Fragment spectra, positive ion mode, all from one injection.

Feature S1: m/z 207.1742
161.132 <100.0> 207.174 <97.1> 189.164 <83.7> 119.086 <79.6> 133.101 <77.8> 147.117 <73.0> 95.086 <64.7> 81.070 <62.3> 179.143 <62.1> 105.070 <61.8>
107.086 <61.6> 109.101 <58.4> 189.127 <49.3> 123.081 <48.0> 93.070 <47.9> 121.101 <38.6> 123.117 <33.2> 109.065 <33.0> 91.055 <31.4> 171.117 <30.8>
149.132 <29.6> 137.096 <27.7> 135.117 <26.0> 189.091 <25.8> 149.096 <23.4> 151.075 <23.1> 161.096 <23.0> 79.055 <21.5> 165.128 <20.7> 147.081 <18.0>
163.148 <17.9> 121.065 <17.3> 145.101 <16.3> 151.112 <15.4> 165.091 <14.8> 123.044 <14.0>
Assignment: Composition C14H23O+; not identified further. (p = 1.00). Retention 9.3 min.
Peak formulas, by exact mass: 207.174 = C14H23O+ (precursor) | 189.164 = C14H21+ loss of H2O | 179.143 = C12H19O+ loss of C2H4 | 165.128 = C11H17O+ loss of C3H6 | 163.148 = C12H19+ loss of C2H4O | 161.132 = C12H17+ loss of C2H6O | 151.112 = C10H15O+ loss of C4H8 | 149.132 = C11H17+ loss of C3H6O | 149.096 = C10H13O+ loss of C4H10 | 147.117 = C11H15+ loss of C3H8O | 145.101 = C11H13+ loss of C3H10O | 137.096 = C9H13O+ loss of C5H10 | 135.117 = C10H15+ loss of C4H8O | 123.117 = C9H15+ loss of C5H8O | 123.081 = C8H11O+ loss of C6H12 | 121.065 = C8H9O+ loss of C6H14 | 119.086 = C9H11+ loss of C5H12O | 109.101 = C8H13+ loss of C6H10O | 109.065 = C7H9O+ loss of C7H14 | 107.086 = C8H11+ loss of C6H12O | 105.070 = C8H9+ loss of C6H14O | 95.086 = C7H11+ loss of C7H12O | 93.070 = C7H9+ loss of C7H14O | 91.055 = C7H7+ loss of C7H16O | 81.070 = C6H9+ loss of C8H14O | 79.055 = C6H7+ loss of C8H16O

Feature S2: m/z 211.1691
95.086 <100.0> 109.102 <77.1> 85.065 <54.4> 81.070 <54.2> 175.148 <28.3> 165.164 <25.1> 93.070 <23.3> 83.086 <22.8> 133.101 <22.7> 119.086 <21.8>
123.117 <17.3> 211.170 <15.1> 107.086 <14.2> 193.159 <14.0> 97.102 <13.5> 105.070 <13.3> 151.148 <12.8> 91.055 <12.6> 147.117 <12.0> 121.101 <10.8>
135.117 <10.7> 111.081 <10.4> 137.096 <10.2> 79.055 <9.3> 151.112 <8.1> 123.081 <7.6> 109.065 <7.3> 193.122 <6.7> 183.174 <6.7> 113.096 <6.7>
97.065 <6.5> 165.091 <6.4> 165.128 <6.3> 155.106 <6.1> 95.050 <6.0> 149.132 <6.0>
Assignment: Composition C13H23O2+; not identified further. (p = 1.00). Retention 9.3 min.
Peak formulas, by exact mass: 211.170 = C13H23O2+ (precursor) | 193.159 = C13H21O+ loss of H2O | 183.174 = C12H23O+ loss of CO | 175.148 = C13H19+ loss of 2 H2O | 165.164 = C12H21+ loss of CH2O2 | 165.128 = C11H17O+ loss of C2H6O | 151.148 = C11H19+ loss of C2H4O2 | 151.112 = C10H15O+ loss of C3H8O | 149.132 = C11H17+ loss of C2H6O2 | 147.117 = C11H15+ loss of C2H8O2 | 137.096 = C9H13O+ loss of C4H10O | 135.117 = C10H15+ loss of C3H8O2 | 123.117 = C9H15+ loss of C4H8O2 | 123.081 = C8H11O+ loss of C5H12O | 113.096 = C7H13O+ loss of C6H10O | 111.081 = C7H11O+ loss of C6H12O | 109.102 = C8H13+ loss of C5H10O2 | 109.065 = C7H9O+ loss of C6H14O | 107.086 = C8H11+ loss of C5H12O2 | 105.070 = C8H9+ loss of C5H14O2 | 97.102 = C7H13+ loss of C6H10O2 | 97.065 = C6H9O+ loss of C7H14O | 95.086 = C7H11+ loss of C6H12O2 | 95.050 = C6H7O+ loss of C7H16O | 93.070 = C7H9+ loss of C6H14O2 | 91.055 = C7H7+ loss of C6H16O2 | 85.065 = C5H9O+ loss of C8H14O | 83.086 = C6H11+ loss of C7H12O2 | 81.070 = C6H9+ loss of C7H14O2 | 79.055 = C6H7+ loss of C7H16O2

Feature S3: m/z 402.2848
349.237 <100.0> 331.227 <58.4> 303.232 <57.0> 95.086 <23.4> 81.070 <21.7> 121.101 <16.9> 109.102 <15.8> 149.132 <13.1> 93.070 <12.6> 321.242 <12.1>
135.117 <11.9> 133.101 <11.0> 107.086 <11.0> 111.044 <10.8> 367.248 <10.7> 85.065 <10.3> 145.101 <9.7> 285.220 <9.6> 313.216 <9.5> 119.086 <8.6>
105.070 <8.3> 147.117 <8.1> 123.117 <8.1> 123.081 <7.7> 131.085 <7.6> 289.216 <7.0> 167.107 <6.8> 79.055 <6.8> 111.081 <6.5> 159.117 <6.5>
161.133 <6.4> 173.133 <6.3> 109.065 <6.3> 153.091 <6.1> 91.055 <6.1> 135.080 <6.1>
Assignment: C21H40NO6+; most likely C21H36O6 as [M+NH4]+. No structure assigned. (p = 0.99). Retention 9.4 min.
Peak formulas, by exact mass: 367.248 = C21H35O5+ loss of H2O + NH3 | 349.237 = C21H33O4+ loss of 2 H2O + NH3 | 331.227 = C21H31O3+ loss of H9NO3 | 303.232 = C20H31O2+ loss of CH9NO4 | 173.133 = C13H17+ | 167.107 = C10H15O2+ | 161.133 = C12H17+ | 159.117 = C12H15+ | 153.091 = C9H13O2+ | 149.132 = C11H17+ | 147.117 = C11H15+ | 145.101 = C11H13+ | 135.117 = C10H15+ | 135.080 = C9H11O+ | 131.085 = C10H11+ | 123.117 = C9H15+ | 123.081 = C8H11O+ | 119.086 = C9H11+ | 111.081 = C7H11O+ | 111.044 = C6H7O2+ | 109.102 = C8H13+ | 109.065 = C7H9O+ | 107.086 = C8H11+ | 105.070 = C8H9+ | 95.086 = C7H11+ | 93.070 = C7H9+ | 91.055 = C7H7+ | 85.065 = C5H9O+ | 81.070 = C6H9+ | 79.055 = C6H7+

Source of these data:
Source given for the study: environmental samples
Mass spectrometer: Q Exactive
Setting: coastal seawater pier
Material: seawater extracted on PPL resin
Dose: 100 ng
Storage ph: 7
Treatment: xenobiotic mix spike
Time: 20 h
Project: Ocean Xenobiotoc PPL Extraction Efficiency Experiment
